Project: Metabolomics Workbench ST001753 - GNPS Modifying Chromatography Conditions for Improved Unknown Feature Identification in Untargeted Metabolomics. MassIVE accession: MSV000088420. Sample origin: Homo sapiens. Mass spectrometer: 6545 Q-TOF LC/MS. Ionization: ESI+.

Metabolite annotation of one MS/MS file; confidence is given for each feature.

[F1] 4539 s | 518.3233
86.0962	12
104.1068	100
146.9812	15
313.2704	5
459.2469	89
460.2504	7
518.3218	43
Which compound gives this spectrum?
LPC 16:0, C24H50NO7P, [M+Na]+ (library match). Belongs to lysophosphatidylcholine.
Peak formulas, by exact mass: 518.3218 = C24H50NNaO7P+ precursor | 459.2469 = C21H41NaO7P+ (loss of C3H9N) | 313.2704 = C19H37O3+ | 146.9812 = C2H5NaO4P+ | 104.1068 = C5H14NO+ | 86.0962 = C5H12N+

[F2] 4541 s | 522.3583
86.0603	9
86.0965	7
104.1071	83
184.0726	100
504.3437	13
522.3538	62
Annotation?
LPC 18:1, C26H52NO7P, [M+H]+ (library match).
Peak formulas, by exact mass: 522.3538 = C26H53NO7P+ precursor | 504.3437 = C26H51NO6P+ (loss of H2O) | 184.0726 = C5H15NO4P+ | 104.1071 = C5H14NO+ | 86.0965 = C5H12N+

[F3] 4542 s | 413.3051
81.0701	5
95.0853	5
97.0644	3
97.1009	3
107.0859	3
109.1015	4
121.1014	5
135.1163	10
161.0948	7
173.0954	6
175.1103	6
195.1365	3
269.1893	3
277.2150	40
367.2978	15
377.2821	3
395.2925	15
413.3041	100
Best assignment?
Likely formula C27H40O3 ([M+H]+, ion C27H41O3+). Class: Steroids and steroid derivatives. (p = 0.92).
Possible structures for C27H40O3 [M+H]+ (probability): 15% CC(CCCC(C)C1CCC2C3C=CC4=CC(=O)CCC4(C)C3CCC12C)C(=O)O (in silico) | 4% COC(=O)CCCCC(C)C1CCC2C3C=CC4=CC(=O)CCC4(C)C3CCC12C | 81% not listed
Peak formulas, by exact mass: 413.3041 = C27H41O3+ precursor | 395.2925 = C27H39O2+ (loss of H2O) | 377.2821 = C27H37O+ (loss of 2 H2O) | 367.2978 = C26H39O+ (loss of CH2O2) | 277.2150 = C18H29O2+ (loss of C9H12O) | 269.1893 = C19H25O+ (loss of C8H16O2) | 195.1365 = C12H19O2+ | 175.1103 = C12H15O+ | 173.0954 = C12H13O+ | 161.0948 = C11H13O+ | 135.1163 = C10H15+ | 121.1014 = C9H13+ | 109.1015 = C8H13+ | 107.0859 = C8H11+ | 97.1009 = C7H13+ | 97.0644 = C6H9O+ | 95.0853 = C7H11+ | 81.0701 = C6H9+

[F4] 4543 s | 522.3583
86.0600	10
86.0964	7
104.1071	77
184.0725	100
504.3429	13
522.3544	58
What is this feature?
C26H52NO7P, seen as [M+H]+: LPC 18:1. Belongs to lysophosphatidylcholine.
Peak formulas, by exact mass: 522.3544 = C26H53NO7P+ precursor | 504.3429 = C26H51NO6P+ (loss of H2O) | 184.0725 = C5H15NO4P+ | 104.1071 = C5H14NO+ | 86.0964 = C5H12N+

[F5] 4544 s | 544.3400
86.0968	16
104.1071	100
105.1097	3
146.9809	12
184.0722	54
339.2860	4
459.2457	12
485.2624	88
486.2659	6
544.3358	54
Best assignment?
Level 3: C26H52NO7P | [M+Na]+ | LPC 18:1 or isomer.
Peak formulas, by exact mass: 544.3358 = C26H52NNaO7P+ precursor | 485.2624 = C23H43NaO7P+ (loss of C3H9N) | 146.9809 = C2H5NaO4P+ | 104.1071 = C5H14NO+ | 86.0968 = C5H12N+

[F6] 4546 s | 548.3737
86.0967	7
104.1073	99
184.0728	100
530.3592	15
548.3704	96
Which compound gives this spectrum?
lysophosphatidylcholine; LPC 20:2; C28H54NO7P; [M+H]+.
Peak formulas, by exact mass: 548.3704 = C28H55NO7P+ precursor | 530.3592 = C28H53NO6P+ (loss of H2O) | 184.0728 = C5H15NO4P+ | 104.1073 = C5H14NO+ | 86.0967 = C5H12N+

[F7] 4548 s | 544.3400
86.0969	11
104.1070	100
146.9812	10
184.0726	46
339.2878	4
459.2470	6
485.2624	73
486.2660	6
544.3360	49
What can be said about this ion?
Lipid LPC 18:1 (C26H52NO7P, [M+Na]+), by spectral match.
Peak formulas, by exact mass: 544.3360 = C26H52NNaO7P+ precursor | 485.2624 = C23H43NaO7P+ (loss of C3H9N) | 146.9812 = C2H5NaO4P+ | 104.1070 = C5H14NO+ | 86.0969 = C5H12N+

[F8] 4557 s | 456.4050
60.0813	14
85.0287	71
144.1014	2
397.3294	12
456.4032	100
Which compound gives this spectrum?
Lipid: CAR 20:0 (C27H53NO4, [M+H]+).
Peak formulas, by exact mass: 456.4032 = C27H54NO4+ precursor | 397.3294 = C24H45O4+ (loss of C3H9N) | 85.0287 = C4H5O2+ | 60.0813 = C3H10N+

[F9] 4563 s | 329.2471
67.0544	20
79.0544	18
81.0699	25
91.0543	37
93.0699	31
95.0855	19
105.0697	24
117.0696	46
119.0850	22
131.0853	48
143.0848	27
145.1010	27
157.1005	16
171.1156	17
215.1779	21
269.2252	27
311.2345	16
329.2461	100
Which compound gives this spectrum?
The ion is C22H33O2+. (p = 1.00).
Peak formulas, by exact mass: 329.2461 = C22H33O2+ precursor | 311.2345 = C22H31O+ (loss of H2O) | 269.2252 = C20H29+ (loss of C2H4O2) | 215.1779 = C16H23+ (loss of C6H10O2) | 171.1156 = C13H15+ (loss of C9H18O2) | 157.1005 = C12H13+ (loss of C10H20O2) | 145.1010 = C11H13+ (loss of C11H20O2) | 143.0848 = C11H11+ (loss of C11H22O2) | 131.0853 = C10H11+ (loss of C12H22O2) | 119.0850 = C9H11+ | 117.0696 = C9H9+ | 105.0697 = C8H9+ | 95.0855 = C7H11+ | 93.0699 = C7H9+ | 91.0543 = C7H7+ | 81.0699 = C6H9+ | 79.0544 = C6H7+ | 67.0544 = C5H7+

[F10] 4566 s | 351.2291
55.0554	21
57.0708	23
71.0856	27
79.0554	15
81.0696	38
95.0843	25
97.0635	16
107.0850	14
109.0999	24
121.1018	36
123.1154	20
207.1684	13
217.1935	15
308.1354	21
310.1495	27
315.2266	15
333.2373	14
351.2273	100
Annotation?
The ion is C22H32NaO2+. Another ion of the same compound would help confirm this. (p = 0.94).
Peak formulas, by exact mass: 351.2273 = C22H32NaO2+ precursor | 121.1018 = C9H13+ | 107.0850 = C8H11+ | 81.0696 = C6H9+ | 79.0554 = C6H7+ | 71.0856 = C5H11+ | 57.0708 = C4H9+ | 55.0554 = C4H7+

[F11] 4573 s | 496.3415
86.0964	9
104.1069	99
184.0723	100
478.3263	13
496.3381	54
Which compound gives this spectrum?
Fragments are those of a lysophosphatidylcholine. Mass fits LPC 16:0, C24H50NO7P, as [M+H]+.
Peak formulas, by exact mass: 496.3381 = C24H51NO7P+ precursor | 478.3263 = C24H49NO6P+ (loss of H2O) | 184.0723 = C5H15NO4P+ | 104.1069 = C5H14NO+ | 86.0964 = C5H12N+

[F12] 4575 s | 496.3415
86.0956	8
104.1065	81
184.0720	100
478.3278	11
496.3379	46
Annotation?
[M+H]+ of LPC 16:0, C24H50NO7P (rule-based lipid annotation).
Peak formulas, by exact mass: 496.3379 = C24H51NO7P+ precursor | 478.3278 = C24H49NO6P+ (loss of H2O) | 184.0720 = C5H15NO4P+ | 104.1065 = C5H14NO+ | 86.0956 = C5H12N+

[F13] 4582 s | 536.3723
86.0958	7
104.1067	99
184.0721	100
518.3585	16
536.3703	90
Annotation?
lysophosphatidylcholine; LPC 19:1; C27H54NO7P; [M+H]+.
Peak formulas, by exact mass: 536.3703 = C27H55NO7P+ precursor | 518.3585 = C27H53NO6P+ (loss of H2O) | 184.0721 = C5H15NO4P+ | 104.1067 = C5H14NO+ | 86.0958 = C5H12N+

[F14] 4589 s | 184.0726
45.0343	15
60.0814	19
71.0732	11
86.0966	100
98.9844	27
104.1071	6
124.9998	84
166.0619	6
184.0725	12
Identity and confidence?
The ion is C5H15NO4P+. (p = 1.00).
Peak formulas, by exact mass: 184.0725 = C5H15NO4P+ precursor | 166.0619 = C5H13NO3P+ (loss of H2O) | 124.9998 = C2H6O4P+ (loss of C3H9N) | 104.1071 = C5H14NO+ (loss of HPO3) | 98.9844 = H4O4P+ (loss of C5H11N) | 86.0966 = C5H12N+ (loss of H3PO4) | 60.0814 = C3H10N+ (loss of C2H5O4P) | 45.0343 = C2H5O+ (loss of C3H10NO3P)

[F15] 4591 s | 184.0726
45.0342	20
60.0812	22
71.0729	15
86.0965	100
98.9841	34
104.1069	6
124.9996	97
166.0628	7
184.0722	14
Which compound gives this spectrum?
The ion is C5H15NO4P+. (p = 1.00).
Peak formulas, by exact mass: 184.0722 = C5H15NO4P+ precursor | 166.0628 = C5H13NO3P+ (loss of H2O) | 124.9996 = C2H6O4P+ (loss of C3H9N) | 104.1069 = C5H14NO+ (loss of HPO3) | 98.9841 = H4O4P+ (loss of C5H11N) | 86.0965 = C5H12N+ (loss of H3PO4) | 60.0812 = C3H10N+ (loss of C2H5O4P) | 45.0342 = C2H5O+ (loss of C3H10NO3P)

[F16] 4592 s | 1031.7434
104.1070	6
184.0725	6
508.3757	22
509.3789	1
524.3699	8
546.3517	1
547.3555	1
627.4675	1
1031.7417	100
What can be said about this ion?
No confident match or formula.

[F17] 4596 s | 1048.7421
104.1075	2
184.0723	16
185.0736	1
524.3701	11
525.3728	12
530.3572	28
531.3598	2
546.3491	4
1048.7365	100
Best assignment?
Unknown.

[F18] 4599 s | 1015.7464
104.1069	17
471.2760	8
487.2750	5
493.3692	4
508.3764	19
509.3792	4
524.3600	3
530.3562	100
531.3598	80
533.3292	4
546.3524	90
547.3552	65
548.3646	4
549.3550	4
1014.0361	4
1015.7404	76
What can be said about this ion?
Not annotated.

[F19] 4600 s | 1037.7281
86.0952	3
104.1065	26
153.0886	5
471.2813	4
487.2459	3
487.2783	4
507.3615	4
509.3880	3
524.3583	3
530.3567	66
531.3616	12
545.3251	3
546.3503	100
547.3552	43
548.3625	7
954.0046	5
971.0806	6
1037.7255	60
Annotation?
No annotation.

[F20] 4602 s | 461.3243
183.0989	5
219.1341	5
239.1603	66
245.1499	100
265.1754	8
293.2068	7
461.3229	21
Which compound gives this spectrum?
No annotation.

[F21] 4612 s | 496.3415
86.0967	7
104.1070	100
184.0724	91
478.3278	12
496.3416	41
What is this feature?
Fragments are those of a lysophosphatidylcholine. Mass fits LPC 16:0, C24H50NO7P, as [M+H]+.
Peak formulas, by exact mass: 496.3416 = C24H51NO7P+ precursor | 478.3278 = C24H49NO6P+ (loss of H2O) | 184.0724 = C5H15NO4P+ | 104.1070 = C5H14NO+ | 86.0967 = C5H12N+

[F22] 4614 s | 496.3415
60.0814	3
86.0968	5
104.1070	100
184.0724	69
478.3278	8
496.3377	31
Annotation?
[M+H]+ of LPC 16:0, C24H50NO7P (rule-based lipid annotation).
Peak formulas, by exact mass: 496.3377 = C24H51NO7P+ precursor | 478.3278 = C24H49NO6P+ (loss of H2O) | 184.0724 = C5H15NO4P+ | 104.1070 = C5H14NO+ | 86.0968 = C5H12N+

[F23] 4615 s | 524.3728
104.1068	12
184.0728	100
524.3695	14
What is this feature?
Fragments are those of a lysophosphatidylcholine. Mass fits LPC 18:0, C26H54NO7P, as [M+H]+.
Peak formulas, by exact mass: 524.3695 = C26H55NO7P+ precursor | 184.0728 = C5H15NO4P+ | 104.1068 = C5H14NO+

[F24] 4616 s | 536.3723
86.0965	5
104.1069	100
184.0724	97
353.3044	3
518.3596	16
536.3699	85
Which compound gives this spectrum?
Level 3: LPC 19:1 | C27H54NO7P | [M+H]+. The chain is known only by its carbons and double bonds.
Peak formulas, by exact mass: 536.3699 = C27H55NO7P+ precursor | 518.3596 = C27H53NO6P+ (loss of H2O) | 184.0724 = C5H15NO4P+ | 104.1069 = C5H14NO+ | 86.0965 = C5H12N+

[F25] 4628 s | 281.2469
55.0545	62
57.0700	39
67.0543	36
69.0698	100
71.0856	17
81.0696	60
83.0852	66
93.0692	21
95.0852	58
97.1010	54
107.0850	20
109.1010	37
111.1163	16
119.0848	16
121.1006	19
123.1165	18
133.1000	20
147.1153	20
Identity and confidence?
The ion is C18H33O2+. Class: Fatty Acyls. (p = 1.00).
Peak formulas, by exact mass: 147.1153 = C11H15+ (loss of C7H18O2) | 133.1000 = C10H13+ (loss of C8H20O2) | 123.1165 = C9H15+ (loss of C9H18O2) | 121.1006 = C9H13+ (loss of C9H20O2) | 119.0848 = C9H11+ (loss of C9H22O2) | 111.1163 = C8H15+ (loss of C10H18O2) | 109.1010 = C8H13+ (loss of C10H20O2) | 107.0850 = C8H11+ (loss of C10H22O2) | 97.1010 = C7H13+ (loss of C11H20O2) | 95.0852 = C7H11+ (loss of C11H22O2) | 93.0692 = C7H9+ (loss of C11H24O2) | 83.0852 = C6H11+ (loss of C12H22O2) | 81.0696 = C6H9+ | 71.0856 = C5H11+ | 69.0698 = C5H9+ | 67.0543 = C5H7+ | 57.0700 = C4H9+ | 55.0545 = C4H7+

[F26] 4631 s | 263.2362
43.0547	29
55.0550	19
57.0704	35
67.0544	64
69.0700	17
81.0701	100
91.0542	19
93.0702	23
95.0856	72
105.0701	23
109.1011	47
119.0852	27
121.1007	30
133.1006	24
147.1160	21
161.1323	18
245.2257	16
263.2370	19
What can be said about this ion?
The ion is C18H31O+. Class: Fatty Acyls. (p = 1.00).
Peak formulas, by exact mass: 263.2370 = C18H31O+ precursor | 245.2257 = C18H29+ (loss of H2O) | 161.1323 = C12H17+ (loss of C6H14O) | 147.1160 = C11H15+ (loss of C7H16O) | 133.1006 = C10H13+ (loss of C8H18O) | 121.1007 = C9H13+ (loss of C9H18O) | 119.0852 = C9H11+ (loss of C9H20O) | 109.1011 = C8H13+ (loss of C10H18O) | 105.0701 = C8H9+ (loss of C10H22O) | 95.0856 = C7H11+ (loss of C11H20O) | 93.0702 = C7H9+ (loss of C11H22O) | 91.0542 = C7H7+ (loss of C11H24O) | 81.0701 = C6H9+ (loss of C12H22O) | 69.0700 = C5H9+ (loss of C13H22O) | 67.0544 = C5H7+ (loss of C13H24O) | 57.0704 = C4H9+ | 55.0550 = C4H7+ | 43.0547 = C3H7+

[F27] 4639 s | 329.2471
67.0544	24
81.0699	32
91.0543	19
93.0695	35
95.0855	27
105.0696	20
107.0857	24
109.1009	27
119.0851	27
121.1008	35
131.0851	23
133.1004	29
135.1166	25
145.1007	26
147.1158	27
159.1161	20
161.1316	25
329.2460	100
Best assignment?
The ion is C22H33O2+. Class: Fatty Acyls. (p = 1.00).
Peak formulas, by exact mass: 329.2460 = C22H33O2+ precursor | 161.1316 = C12H17+ (loss of C10H16O2) | 159.1161 = C12H15+ (loss of C10H18O2) | 147.1158 = C11H15+ (loss of C11H18O2) | 145.1007 = C11H13+ (loss of C11H20O2) | 135.1166 = C10H15+ (loss of C12H18O2) | 133.1004 = C10H13+ (loss of C12H20O2) | 131.0851 = C10H11+ (loss of C12H22O2) | 121.1008 = C9H13+ | 119.0851 = C9H11+ | 109.1009 = C8H13+ | 107.0857 = C8H11+ | 105.0696 = C8H9+ | 95.0855 = C7H11+ | 93.0695 = C7H9+ | 91.0543 = C7H7+ | 81.0699 = C6H9+ | 67.0544 = C5H7+

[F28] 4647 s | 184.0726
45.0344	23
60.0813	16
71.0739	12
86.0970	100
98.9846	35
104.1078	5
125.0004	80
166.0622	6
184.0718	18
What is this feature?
The ion is C5H15NO4P+. May be an in-source fragment. (p = 1.00).
Peak formulas, by exact mass: 184.0718 = C5H15NO4P+ precursor | 166.0622 = C5H13NO3P+ (loss of H2O) | 125.0004 = C2H6O4P+ (loss of C3H9N) | 104.1078 = C5H14NO+ (loss of HPO3) | 98.9846 = H4O4P+ (loss of C5H11N) | 86.0970 = C5H12N+ (loss of H3PO4) | 60.0813 = C3H10N+ (loss of C2H5O4P) | 45.0344 = C2H5O+ (loss of C3H10NO3P)

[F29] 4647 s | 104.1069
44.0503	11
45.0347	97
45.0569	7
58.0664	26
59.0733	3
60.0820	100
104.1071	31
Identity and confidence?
Putatively Choline (C5H14NO, [M]+): C[N+](C)(C)CCO.
Peak formulas, by exact mass: 104.1071 = C5H14NO+ precursor | 60.0820 = C3H10N+ protonated trimethylamine | 58.0664 = C3H8N+ dimethyliminium | 45.0347 = C2H5O+ (loss of C3H9N) | 44.0503 = C2H6N+ (loss of C3H8O)
